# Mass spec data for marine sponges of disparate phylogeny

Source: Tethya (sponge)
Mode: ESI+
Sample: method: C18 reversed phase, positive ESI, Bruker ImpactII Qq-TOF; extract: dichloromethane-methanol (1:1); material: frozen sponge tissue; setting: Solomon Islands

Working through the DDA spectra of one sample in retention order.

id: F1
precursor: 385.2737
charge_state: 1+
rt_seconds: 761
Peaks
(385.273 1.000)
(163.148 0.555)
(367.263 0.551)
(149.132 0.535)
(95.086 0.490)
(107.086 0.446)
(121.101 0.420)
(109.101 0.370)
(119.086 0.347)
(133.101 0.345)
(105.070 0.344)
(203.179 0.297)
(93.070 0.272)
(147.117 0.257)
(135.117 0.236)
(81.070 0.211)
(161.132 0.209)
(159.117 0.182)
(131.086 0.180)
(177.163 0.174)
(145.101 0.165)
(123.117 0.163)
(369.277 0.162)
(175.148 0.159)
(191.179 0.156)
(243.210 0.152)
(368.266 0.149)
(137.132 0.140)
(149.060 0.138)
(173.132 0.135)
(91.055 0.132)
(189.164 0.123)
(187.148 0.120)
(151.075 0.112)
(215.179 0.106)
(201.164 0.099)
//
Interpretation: The ion is C25H37O3+. (p = 1.00)

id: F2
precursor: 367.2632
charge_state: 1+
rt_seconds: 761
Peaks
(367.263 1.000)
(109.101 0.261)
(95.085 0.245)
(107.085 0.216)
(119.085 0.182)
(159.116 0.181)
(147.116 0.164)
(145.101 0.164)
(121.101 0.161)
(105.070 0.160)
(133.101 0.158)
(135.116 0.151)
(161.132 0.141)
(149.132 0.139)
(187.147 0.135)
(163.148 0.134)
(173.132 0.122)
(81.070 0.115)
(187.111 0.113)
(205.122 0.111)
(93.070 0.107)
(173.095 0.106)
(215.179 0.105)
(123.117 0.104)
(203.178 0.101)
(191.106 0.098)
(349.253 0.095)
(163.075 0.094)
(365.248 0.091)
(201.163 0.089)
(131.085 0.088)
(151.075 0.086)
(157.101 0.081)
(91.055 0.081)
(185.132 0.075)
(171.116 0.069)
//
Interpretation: The ion is C25H35O2+. (p = 0.91)

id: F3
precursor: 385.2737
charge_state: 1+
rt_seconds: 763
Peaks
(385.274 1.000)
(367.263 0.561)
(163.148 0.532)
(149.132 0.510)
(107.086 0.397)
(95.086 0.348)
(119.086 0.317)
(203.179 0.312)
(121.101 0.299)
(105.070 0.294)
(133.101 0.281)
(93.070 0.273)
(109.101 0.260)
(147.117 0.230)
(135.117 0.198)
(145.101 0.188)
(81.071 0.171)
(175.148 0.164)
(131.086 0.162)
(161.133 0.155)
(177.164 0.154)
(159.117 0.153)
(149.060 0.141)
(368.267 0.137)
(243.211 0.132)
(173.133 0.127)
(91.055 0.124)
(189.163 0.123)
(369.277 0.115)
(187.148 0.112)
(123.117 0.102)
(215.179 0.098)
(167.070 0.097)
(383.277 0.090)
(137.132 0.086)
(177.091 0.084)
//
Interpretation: The ion is C25H37O3+. (p = 1.00)

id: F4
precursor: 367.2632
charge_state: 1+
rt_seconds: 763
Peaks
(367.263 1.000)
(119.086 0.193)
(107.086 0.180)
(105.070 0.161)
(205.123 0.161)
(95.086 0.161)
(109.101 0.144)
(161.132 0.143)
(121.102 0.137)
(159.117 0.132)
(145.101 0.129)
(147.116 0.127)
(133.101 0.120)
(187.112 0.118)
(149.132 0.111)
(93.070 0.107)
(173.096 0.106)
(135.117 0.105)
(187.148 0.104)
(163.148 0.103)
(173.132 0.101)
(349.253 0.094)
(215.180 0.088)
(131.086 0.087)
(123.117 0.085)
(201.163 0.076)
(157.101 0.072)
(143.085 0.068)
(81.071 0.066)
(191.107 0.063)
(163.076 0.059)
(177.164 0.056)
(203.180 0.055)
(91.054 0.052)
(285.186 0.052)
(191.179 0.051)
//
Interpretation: The ion is C25H35O2+. (p = 0.91)

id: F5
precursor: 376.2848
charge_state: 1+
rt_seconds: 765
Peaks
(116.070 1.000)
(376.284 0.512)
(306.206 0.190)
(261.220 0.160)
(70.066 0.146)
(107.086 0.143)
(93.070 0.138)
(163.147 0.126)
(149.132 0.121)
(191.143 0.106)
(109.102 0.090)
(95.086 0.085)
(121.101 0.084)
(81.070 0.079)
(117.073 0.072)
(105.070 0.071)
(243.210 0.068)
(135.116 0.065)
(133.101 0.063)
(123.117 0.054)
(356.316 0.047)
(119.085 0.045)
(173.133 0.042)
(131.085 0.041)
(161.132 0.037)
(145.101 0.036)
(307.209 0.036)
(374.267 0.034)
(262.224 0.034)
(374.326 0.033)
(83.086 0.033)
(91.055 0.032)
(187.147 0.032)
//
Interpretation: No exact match. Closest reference: FA 18:3 amide of leucine ([M+H]+ 392.3159), shifted by -16.0313 (-CH4). Formula C23H37NO3, [M+H]+. The scaffold is a hypothesis.

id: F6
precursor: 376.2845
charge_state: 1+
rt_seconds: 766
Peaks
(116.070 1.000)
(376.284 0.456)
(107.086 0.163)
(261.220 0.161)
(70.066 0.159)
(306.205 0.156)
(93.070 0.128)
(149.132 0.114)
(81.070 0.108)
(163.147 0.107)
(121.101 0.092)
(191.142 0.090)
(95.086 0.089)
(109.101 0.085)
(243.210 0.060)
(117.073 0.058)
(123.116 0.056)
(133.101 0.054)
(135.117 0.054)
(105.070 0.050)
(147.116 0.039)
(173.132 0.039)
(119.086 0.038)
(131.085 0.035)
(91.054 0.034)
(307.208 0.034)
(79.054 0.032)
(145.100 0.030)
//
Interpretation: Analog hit: FA 18:3 amide of leucine | [M+H]+ | delta -16.0313 | -CH4. Likely C23H37NO3, observed as [M+H]+. The formula is firmer than the structure.

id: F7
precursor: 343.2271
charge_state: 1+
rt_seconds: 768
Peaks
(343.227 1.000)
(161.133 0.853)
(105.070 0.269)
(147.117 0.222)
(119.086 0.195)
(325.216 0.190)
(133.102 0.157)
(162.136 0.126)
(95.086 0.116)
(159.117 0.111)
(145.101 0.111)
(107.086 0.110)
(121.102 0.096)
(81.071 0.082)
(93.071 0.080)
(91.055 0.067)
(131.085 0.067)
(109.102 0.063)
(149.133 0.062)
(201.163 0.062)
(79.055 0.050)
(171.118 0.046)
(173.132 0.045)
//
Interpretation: The ion is C22H31O3+. (p = 0.99)

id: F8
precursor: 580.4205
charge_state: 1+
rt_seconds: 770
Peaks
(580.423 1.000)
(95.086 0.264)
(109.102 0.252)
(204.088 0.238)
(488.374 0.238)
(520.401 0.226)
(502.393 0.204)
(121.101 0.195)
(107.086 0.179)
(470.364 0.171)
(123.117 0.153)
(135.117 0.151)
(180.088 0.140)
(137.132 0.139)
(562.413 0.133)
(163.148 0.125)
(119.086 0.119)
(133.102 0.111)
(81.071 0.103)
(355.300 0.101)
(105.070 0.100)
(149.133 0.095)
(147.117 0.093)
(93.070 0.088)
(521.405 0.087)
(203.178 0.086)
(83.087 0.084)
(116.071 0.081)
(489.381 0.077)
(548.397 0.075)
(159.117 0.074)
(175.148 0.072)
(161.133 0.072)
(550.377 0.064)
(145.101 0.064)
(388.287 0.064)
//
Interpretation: Likely formula C33H57NO7 ([M+H]+, ion C33H58NO7+). (p = 0.85)

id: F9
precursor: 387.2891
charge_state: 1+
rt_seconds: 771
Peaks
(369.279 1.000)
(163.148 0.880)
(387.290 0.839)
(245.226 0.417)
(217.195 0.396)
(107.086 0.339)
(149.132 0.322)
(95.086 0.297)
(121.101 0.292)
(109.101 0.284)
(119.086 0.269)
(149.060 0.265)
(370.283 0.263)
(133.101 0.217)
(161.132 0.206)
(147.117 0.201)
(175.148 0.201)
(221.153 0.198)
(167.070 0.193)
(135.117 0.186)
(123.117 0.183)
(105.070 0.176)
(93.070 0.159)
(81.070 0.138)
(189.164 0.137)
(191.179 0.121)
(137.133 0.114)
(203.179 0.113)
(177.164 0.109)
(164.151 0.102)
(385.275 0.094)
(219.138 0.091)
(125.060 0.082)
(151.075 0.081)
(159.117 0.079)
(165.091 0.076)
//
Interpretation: The ion is C25H39O3+. Likely class: Prenol lipids. (p = 0.99)

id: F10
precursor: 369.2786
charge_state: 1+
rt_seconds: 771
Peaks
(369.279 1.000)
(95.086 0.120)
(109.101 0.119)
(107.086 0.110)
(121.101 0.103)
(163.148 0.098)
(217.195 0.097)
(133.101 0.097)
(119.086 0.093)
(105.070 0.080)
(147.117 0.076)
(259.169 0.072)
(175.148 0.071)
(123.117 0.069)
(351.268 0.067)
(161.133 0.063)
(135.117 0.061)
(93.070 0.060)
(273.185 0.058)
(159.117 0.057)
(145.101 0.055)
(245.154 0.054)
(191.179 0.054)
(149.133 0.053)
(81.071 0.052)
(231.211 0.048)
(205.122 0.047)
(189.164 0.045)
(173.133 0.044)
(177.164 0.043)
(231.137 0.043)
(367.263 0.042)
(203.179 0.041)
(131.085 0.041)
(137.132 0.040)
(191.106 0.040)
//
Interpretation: The ion is C25H37O2+. Likely class: Prenol lipids. (p = 1.00)

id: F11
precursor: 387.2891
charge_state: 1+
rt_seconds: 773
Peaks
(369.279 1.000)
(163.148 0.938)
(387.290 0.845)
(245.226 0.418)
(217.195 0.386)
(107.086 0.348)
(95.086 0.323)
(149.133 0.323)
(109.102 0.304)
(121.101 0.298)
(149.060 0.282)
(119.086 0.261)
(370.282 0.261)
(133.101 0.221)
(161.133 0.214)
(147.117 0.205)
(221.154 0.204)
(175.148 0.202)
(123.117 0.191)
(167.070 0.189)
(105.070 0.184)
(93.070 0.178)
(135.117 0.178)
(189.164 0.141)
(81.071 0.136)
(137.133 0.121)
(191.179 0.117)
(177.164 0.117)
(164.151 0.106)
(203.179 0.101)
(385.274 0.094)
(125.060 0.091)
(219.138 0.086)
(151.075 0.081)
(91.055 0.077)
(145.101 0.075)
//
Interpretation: The ion is C25H39O3+. (p = 1.00)

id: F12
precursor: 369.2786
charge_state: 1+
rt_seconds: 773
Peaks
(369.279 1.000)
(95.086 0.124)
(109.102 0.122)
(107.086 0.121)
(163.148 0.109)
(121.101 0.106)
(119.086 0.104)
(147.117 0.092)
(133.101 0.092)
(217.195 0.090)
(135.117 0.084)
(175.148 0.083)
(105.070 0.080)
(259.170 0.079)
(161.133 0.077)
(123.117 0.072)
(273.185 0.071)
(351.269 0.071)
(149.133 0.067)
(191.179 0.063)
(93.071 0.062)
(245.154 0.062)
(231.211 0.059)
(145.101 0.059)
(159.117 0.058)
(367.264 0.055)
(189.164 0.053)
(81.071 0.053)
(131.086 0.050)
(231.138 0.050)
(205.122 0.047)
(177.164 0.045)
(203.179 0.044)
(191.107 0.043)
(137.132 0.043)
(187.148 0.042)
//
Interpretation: The ion is C25H37O2+. Likely class: Prenol lipids. (p = 1.00)

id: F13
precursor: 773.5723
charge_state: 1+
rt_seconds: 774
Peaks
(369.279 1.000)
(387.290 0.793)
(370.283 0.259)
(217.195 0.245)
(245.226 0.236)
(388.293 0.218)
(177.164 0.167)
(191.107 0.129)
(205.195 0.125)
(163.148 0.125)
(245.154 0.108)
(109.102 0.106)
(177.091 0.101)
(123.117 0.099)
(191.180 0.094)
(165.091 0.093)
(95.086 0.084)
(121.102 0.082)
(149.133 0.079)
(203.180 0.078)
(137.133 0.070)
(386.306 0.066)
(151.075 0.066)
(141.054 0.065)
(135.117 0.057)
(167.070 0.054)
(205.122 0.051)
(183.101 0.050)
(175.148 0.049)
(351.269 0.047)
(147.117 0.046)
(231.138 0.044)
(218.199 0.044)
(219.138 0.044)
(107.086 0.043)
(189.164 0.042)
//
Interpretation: The ion is C50H77O6+. (p = 0.97)

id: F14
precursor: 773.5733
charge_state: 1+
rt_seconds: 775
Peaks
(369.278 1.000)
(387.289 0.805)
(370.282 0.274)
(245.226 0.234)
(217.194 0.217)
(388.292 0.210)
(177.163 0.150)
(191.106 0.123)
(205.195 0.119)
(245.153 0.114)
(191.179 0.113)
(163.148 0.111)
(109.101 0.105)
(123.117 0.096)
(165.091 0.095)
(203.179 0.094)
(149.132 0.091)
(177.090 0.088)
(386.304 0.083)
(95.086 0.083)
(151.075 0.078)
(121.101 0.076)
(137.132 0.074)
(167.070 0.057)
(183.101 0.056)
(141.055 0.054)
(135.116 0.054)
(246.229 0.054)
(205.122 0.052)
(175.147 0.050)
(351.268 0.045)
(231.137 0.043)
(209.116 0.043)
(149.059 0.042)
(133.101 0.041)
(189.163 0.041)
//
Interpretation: The ion is C50H77O6+. (p = 0.97)

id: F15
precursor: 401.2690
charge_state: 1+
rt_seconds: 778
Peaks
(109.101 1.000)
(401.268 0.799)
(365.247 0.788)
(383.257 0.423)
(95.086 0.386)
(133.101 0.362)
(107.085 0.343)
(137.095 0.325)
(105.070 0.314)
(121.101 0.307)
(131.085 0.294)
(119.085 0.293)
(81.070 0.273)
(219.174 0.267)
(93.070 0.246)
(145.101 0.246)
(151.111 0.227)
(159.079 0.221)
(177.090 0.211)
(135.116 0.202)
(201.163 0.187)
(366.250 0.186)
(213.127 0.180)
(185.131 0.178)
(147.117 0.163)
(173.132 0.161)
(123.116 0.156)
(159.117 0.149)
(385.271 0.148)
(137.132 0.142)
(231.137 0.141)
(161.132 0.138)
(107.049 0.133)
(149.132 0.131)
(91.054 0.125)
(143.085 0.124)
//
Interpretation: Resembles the [M+H-H2O]+ spectrum of terpestacin (CC1=CCC2(C)C(=O)C(O)=C(C(C)CO)C2CC=C(C)C(O)CCC(C)=CCC1, m/z 385.2737); the precursor differs by +O. Ion formula C25H37O4+. The formula is firmer than the structure.

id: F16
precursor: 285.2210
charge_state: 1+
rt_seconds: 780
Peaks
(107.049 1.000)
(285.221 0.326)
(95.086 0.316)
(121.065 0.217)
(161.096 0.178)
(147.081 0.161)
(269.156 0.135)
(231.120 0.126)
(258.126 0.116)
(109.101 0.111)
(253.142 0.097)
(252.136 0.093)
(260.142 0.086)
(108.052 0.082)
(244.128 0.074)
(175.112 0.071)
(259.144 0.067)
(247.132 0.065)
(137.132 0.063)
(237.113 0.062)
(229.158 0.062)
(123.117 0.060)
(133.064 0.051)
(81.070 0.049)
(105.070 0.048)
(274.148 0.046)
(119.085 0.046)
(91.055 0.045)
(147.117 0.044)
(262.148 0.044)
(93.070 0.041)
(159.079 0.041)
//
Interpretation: The ion is C20H29O+. (p = 1.00)

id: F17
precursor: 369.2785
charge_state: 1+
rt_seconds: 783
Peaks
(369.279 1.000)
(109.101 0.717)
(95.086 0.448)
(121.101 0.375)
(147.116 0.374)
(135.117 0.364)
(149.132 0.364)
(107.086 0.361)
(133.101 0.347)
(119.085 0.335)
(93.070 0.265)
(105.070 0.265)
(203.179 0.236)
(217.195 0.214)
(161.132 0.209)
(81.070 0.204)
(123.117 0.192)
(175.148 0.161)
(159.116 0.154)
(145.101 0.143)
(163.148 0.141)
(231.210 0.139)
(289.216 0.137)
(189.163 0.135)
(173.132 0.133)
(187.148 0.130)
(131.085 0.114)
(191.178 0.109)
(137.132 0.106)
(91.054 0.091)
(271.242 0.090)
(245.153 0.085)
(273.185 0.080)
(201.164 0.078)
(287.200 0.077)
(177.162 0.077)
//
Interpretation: The ion is C25H37O2+. Likely class: Prenol lipids. (p = 1.00)

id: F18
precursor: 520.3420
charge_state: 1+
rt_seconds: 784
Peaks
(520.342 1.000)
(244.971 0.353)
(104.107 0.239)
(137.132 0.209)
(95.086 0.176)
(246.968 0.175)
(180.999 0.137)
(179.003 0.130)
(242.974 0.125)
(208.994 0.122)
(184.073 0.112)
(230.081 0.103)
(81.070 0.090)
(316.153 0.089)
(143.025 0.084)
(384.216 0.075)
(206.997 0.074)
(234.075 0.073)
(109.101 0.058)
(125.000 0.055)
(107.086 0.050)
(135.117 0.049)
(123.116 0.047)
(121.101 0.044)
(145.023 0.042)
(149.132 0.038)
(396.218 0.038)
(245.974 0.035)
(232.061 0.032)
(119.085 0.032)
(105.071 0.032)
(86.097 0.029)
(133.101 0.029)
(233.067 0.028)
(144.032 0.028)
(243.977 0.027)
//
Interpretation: Fragments are those of a lysophosphatidylcholine. Mass fits LPC 18:2, C26H50NO7P, as [M+H]+.
